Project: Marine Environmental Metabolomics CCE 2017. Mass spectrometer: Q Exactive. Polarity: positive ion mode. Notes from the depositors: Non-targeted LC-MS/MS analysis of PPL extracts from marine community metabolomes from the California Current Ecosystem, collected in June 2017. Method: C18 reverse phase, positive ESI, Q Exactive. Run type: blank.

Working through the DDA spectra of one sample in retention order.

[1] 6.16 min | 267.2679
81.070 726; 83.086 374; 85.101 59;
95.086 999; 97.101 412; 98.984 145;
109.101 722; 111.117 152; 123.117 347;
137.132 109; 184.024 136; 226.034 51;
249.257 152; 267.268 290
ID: The ion is C18H35O+.
Annotated peaks: 81.070: C6H9+; 83.086: C6H11+; 85.101: C6H13+; 95.086: C7H11+; 97.101: C7H13+; 109.101: C8H13+; 111.117: C8H15+; 123.117: C9H15+; 137.132: C10H17+; 249.257: C18H33+ loss of H2O; 267.268: C18H35O+ (precursor)

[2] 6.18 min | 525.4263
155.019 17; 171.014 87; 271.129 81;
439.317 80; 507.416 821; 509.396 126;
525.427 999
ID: Level 4: C30H56N2O5 | [M+H]+.
Annotated peaks: 271.129: C12H19N2O5+; 439.317: C24H43N2O5+ loss of C6H14; 507.416: C30H55N2O4+ loss of H2O; 509.396: C29H53N2O5+ loss of CH4; 525.427: C30H57N2O5+ (precursor)

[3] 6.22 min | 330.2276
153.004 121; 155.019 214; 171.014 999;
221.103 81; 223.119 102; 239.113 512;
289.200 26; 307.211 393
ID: Unknown.

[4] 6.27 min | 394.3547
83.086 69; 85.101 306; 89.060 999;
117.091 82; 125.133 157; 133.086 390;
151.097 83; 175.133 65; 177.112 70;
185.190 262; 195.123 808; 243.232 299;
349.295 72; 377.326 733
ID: Likely formula C21H44O5 ([M+NH4]+, ion C21H48NO5+). Class: Organooxygen compounds.
Annotated peaks: 83.086: C6H11+; 85.101: C6H13+; 117.091: C6H13O2+; 125.133: C9H17+; 151.097: C6H15O4+; 175.133: C9H19O3+; 185.190: C12H25O+; 195.123: C8H19O5+; 349.295: C19H41O5+ loss of C2H7N; 377.326: C21H45O5+ loss of NH3
Chance of each structure for C21H44O5 [M+NH4]+: 2-[2-[2-(2-tridecoxyethoxy)ethoxy]ethoxy]ethanol, CCCCCCCCCCCCCOCCOCCOCCOCCO, p=0.39; 2-[2-[2-[2-(11-methyldodecoxy)ethoxy]ethoxy]ethoxy]ethanol, CC(C)CCCCCCCCCCOCCOCCOCCOCCO, p=0.11; CCCCCCCCCC(C)CCOCCOCCOCCOCCO (in silico), p=0.03; not listed, p=0.47

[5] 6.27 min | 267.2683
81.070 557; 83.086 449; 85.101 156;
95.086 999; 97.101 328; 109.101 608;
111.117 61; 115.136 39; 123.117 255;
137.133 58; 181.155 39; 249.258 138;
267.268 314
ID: The ion is C18H35O+.
Annotated peaks: 81.070: C6H9+; 83.086: C6H11+; 85.101: C6H13+; 95.086: C7H11+; 97.101: C7H13+; 109.101: C8H13+; 111.117: C8H15+; 123.117: C9H15+; 137.133: C10H17+; 249.258: C18H33+ loss of H2O; 267.268: C18H35O+ (precursor)

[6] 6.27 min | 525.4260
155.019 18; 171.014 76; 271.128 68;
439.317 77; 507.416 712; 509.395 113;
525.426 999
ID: Formula only (level 4): C30H56N2O5, [M+H]+.
Annotated peaks: 271.128: C12H19N2O5+; 439.317: C24H43N2O5+ loss of C6H14; 507.416: C30H55N2O4+ loss of H2O; 509.395: C29H53N2O5+ loss of CH4; 525.426: C30H57N2O5+ (precursor)

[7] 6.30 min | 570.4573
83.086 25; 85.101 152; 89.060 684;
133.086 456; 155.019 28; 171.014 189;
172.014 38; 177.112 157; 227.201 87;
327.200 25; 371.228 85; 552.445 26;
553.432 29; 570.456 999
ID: Likely formula C29H60O9 ([M+NH4]+, ion C29H64NO9+). Class: Organooxygen compounds.
Annotated peaks: 85.101: C6H13+; 89.060: C4H9O2+; 133.086: C6H13O3+; 155.019: C3H7O7+; 171.014: C3H7O8+; 177.112: C8H17O4+; 227.201: C14H27O2+; 371.228: C16H35O9+; 553.432: C29H61O9+ loss of NH3; 570.456: C29H64NO9+ (precursor)
Chance of each structure for C29H60O9 [M+NH4]+: CCCCCCCCCCCCCOCCOCCOCCOCCOCCOCCOCCOCCO, p=0.30; CC(C)CCCCCCCCCCOCCOCCOCCOCCOCCOCCOCCOCCO, p=0.07; not listed, p=0.63

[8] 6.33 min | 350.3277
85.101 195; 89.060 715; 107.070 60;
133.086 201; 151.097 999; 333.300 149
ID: Likely formula C19H40O4 ([M+NH4]+, ion C19H44NO4+). Class: Organooxygen compounds.
Annotated peaks: 85.101: C6H13+; 107.070: C4H11O3+; 151.097: C6H15O4+; 333.300: C19H41O4+ loss of NH3
Chance of each structure for C19H40O4 [M+NH4]+: 2-[2-(2-tridecoxyethoxy)ethoxy]ethanol, CCCCCCCCCCCCCOCCOCCOCCO, p=0.50; 2-[2-(2-tridecan-2-yloxyethoxy)ethoxy]ethanol, CCCCCCCCCCCC(C)OCCOCCOCCO, p=0.09; not listed, p=0.41

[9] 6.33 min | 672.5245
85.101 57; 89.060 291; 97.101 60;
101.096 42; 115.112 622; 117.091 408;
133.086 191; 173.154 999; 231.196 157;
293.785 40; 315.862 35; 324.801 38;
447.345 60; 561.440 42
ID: Likely formula C34H70O11 ([M+NH4]+, ion C34H74NO11+). Class: Organooxygen compounds.
Annotated peaks: 85.101: C6H13+; 89.060: C4H9O2+; 97.101: C7H13+; 101.096: C6H13O+; 115.112: C7H15O+; 117.091: C6H13O2+; 133.086: C6H13O3+; 173.154: C10H21O2+; 231.196: C13H27O3+
Chance of each structure for C34H70O11 [M+NH4]+: CCCCOC(C)COC(C)COC(C)COC(C)COC(C)COC(C)COC(C)COC(C)COC(C)COC(C)CO, p=0.15; CCCCOCC(C)OCC(C)OCC(C)OCC(C)OCC(C)OCC(C)OCC(C)OCC(C)OCC(C)OCC(C)O (in silico), p=0.12; not listed, p=0.73

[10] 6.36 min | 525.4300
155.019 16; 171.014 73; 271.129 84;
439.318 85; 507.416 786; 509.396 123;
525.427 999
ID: No confident match or formula.

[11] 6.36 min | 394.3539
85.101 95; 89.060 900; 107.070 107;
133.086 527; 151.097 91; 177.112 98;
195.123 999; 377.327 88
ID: Likely formula C21H44O5 ([M+NH4]+, ion C21H48NO5+). Class: Organooxygen compounds.
Annotated peaks: 85.101: C6H13+; 107.070: C4H11O3+; 151.097: C6H15O4+; 195.123: C8H19O5+; 377.327: C21H45O5+ loss of NH3
Chance of each structure for C21H44O5 [M+NH4]+: 2-[2-[2-(2-tridecoxyethoxy)ethoxy]ethoxy]ethanol, CCCCCCCCCCCCCOCCOCCOCCOCCO, p=0.13; 2-[2-[2-(2-tridecan-7-yloxyethoxy)ethoxy]ethoxy]ethanol, CCCCCCC(CCCCCC)OCCOCCOCCOCCO, p=0.06; CCCCCCCCCCCC(C)OCCOCCOCCOCCO (in silico), p=0.04; not listed, p=0.77

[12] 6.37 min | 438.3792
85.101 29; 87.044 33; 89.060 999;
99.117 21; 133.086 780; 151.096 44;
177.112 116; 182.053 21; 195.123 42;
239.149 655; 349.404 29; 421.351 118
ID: Likely formula C23H48O6 ([M+NH4]+, ion C23H52NO6+). Class: Organooxygen compounds.
Annotated peaks: 151.096: C6H15O4+; 195.123: C8H19O5+; 239.149: C10H23O6+; 421.351: C23H49O6+ loss of NH3
Chance of each structure for C23H48O6 [M+NH4]+: 2-[2-[2-[2-(2-tridecoxyethoxy)ethoxy]ethoxy]ethoxy]ethanol, CCCCCCCCCCCCCOCCOCCOCCOCCOCCO, p=0.30; not listed, p=0.70

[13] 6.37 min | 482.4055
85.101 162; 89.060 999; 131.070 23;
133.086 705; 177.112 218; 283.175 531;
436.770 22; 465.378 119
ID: Likely formula C25H52O7 ([M+NH4]+, ion C25H56NO7+). Class: Organooxygen compounds.
Annotated peaks: 85.101: C6H13+; 283.175: C12H27O7+; 465.378: C25H53O7+ loss of NH3
Chance of each structure for C25H52O7 [M+NH4]+: CCCCCCCCCCCCCOCCOCCOCCOCCOCCOCCO, p=0.28; CCCCCCCCCCCC(C)OCCOCCOCCOCCOCCOCCO (in silico), p=0.06; not listed, p=0.66

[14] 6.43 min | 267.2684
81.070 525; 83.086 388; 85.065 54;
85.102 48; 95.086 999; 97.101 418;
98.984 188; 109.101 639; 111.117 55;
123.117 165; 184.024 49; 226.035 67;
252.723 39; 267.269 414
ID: The ion is C18H35O+.
Annotated peaks: 81.070: C6H9+; 83.086: C6H11+; 85.065: C5H9O+; 85.102: C6H13+; 95.086: C7H11+; 97.101: C7H13+; 109.101: C8H13+; 111.117: C8H15+; 123.117: C9H15+; 267.269: C18H35O+ (precursor)

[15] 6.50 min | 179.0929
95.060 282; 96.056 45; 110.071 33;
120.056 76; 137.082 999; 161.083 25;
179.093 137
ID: The ion is C8H11N4O+.
Annotated peaks: 95.060: C5H7N2+ loss of C3H4N2O; 96.056: C4H6N3+ loss of C4H5NO; 120.056: C6H6N3+ loss of C2H5NO; 137.082: C6H9N4+ loss of C2H2O; 179.093: C8H11N4O+ (precursor)

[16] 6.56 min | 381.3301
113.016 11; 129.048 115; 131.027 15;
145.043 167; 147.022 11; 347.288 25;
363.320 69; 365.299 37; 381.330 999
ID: No annotation.

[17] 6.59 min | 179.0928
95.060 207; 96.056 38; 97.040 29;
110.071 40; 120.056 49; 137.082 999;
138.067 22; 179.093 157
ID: The ion is C8H11N4O+.
Annotated peaks: 95.060: C5H7N2+ loss of C3H4N2O; 110.071: C5H8N3+ loss of C3H3NO; 120.056: C6H6N3+ loss of C2H5NO; 137.082: C6H9N4+ loss of C2H2O; 179.093: C8H11N4O+ (precursor)

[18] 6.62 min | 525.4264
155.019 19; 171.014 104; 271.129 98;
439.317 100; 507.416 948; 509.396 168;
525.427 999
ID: C30H57N2O5+ fits the precursor and fragments; [M+H]+ of C30H56N2O5. Structure not assigned.
Annotated peaks: 271.129: C12H19N2O5+; 439.317: C24H43N2O5+ loss of C6H14; 507.416: C30H55N2O4+ loss of H2O; 509.396: C29H53N2O5+ loss of CH4; 525.427: C30H57N2O5+ (precursor)

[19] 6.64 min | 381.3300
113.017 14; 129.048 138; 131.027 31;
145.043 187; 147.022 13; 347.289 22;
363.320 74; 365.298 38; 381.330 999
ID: No confident match or formula.

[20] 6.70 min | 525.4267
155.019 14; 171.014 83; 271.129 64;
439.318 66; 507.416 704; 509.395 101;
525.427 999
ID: Formula only (level 4): C30H56N2O5, [M+H]+.
Annotated peaks: 271.129: C12H19N2O5+; 439.318: C24H43N2O5+ loss of C6H14; 507.416: C30H55N2O4+ loss of H2O; 509.395: C29H53N2O5+ loss of CH4; 525.427: C30H57N2O5+ (precursor)

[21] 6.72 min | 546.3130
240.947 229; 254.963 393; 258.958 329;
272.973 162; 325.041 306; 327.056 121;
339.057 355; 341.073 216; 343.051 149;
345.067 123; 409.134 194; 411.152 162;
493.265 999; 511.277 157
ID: No annotation.

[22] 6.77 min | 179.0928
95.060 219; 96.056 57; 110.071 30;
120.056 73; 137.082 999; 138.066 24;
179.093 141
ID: Likely formula C8H10N4O ([M+H]+, ion C8H11N4O+).
Annotated peaks: 95.060: C5H7N2+ loss of C3H4N2O; 96.056: C4H6N3+ loss of C4H5NO; 120.056: C6H6N3+ loss of C2H5NO; 137.082: C6H9N4+ loss of C2H2O; 179.093: C8H11N4O+ (precursor)

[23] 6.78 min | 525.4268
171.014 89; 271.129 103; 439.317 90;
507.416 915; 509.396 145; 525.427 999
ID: Level 4: C30H56N2O5 | [M+H]+.
Annotated peaks: 271.129: C12H19N2O5+; 439.317: C24H43N2O5+ loss of C6H14; 507.416: C30H55N2O4+ loss of H2O; 509.396: C29H53N2O5+ loss of CH4; 525.427: C30H57N2O5+ (precursor)

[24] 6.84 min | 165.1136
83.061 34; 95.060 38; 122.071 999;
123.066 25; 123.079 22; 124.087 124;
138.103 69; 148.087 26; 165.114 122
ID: The ion is C8H13N4+.
Annotated peaks: 122.071: C6H8N3+ loss of C2H5N; 124.087: C6H10N3+ loss of C2H3N; 138.103: C7H12N3+ loss of HCN; 165.114: C8H13N4+ (precursor)

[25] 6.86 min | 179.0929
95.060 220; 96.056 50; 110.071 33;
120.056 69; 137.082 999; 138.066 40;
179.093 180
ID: The ion is C8H11N4O+.
Annotated peaks: 95.060: C5H7N2+ loss of C3H4N2O; 96.056: C4H6N3+ loss of C4H5NO; 120.056: C6H6N3+ loss of C2H5NO; 137.082: C6H9N4+ loss of C2H2O; 138.066: C6H8N3O+ loss of C2H3N; 179.093: C8H11N4O+ (precursor)

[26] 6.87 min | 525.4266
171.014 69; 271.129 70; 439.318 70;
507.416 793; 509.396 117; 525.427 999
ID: Formula only (level 4): C30H56N2O5, [M+H]+.
Annotated peaks: 271.129: C12H19N2O5+; 439.318: C24H43N2O5+ loss of C6H14; 507.416: C30H55N2O4+ loss of H2O; 509.396: C29H53N2O5+ loss of CH4; 525.427: C30H57N2O5+ (precursor)

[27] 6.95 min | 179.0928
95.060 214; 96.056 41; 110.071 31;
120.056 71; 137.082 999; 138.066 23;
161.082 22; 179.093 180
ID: The ion is C8H11N4O+.
Annotated peaks: 95.060: C5H7N2+ loss of C3H4N2O; 96.056: C4H6N3+ loss of C4H5NO; 120.056: C6H6N3+ loss of C2H5NO; 137.082: C6H9N4+ loss of C2H2O; 179.093: C8H11N4O+ (precursor)

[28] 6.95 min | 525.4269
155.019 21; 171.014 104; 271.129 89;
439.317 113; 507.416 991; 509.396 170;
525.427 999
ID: C30H57N2O5+ fits the precursor and fragments; [M+H]+ of C30H56N2O5. Structure not assigned.
Annotated peaks: 271.129: C12H19N2O5+; 439.317: C24H43N2O5+ loss of C6H14; 507.416: C30H55N2O4+ loss of H2O; 509.396: C29H53N2O5+ loss of CH4; 525.427: C30H57N2O5+ (precursor)

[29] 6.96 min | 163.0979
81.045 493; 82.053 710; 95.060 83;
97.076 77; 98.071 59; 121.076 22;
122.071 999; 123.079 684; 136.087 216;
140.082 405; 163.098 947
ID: The ion is C8H11N4+.
Annotated peaks: 81.045: C4H5N2+ loss of C4H6N2; 95.060: C5H7N2+ loss of C3H4N2; 97.076: C5H9N2+ loss of C3H2N2; 98.071: C4H8N3+ loss of C4H3N; 122.071: C6H8N3+ loss of C2H3N; 123.079: C6H9N3+•; 136.087: C7H10N3+ loss of HCN; 163.098: C8H11N4+ (precursor)

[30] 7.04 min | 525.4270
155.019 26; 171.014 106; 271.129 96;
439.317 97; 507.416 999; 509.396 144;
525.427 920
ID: Level 4: C30H56N2O5 | [M+H]+.
Annotated peaks: 271.129: C12H19N2O5+; 439.317: C24H43N2O5+ loss of C6H14; 507.416: C30H55N2O4+ loss of H2O; 509.396: C29H53N2O5+ loss of CH4; 525.427: C30H57N2O5+ (precursor)
